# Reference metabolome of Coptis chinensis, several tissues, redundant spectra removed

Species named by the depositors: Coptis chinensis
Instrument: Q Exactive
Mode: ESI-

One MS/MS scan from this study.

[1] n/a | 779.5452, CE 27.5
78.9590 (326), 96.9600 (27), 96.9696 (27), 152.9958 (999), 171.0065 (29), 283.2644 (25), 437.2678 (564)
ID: Unassigned.
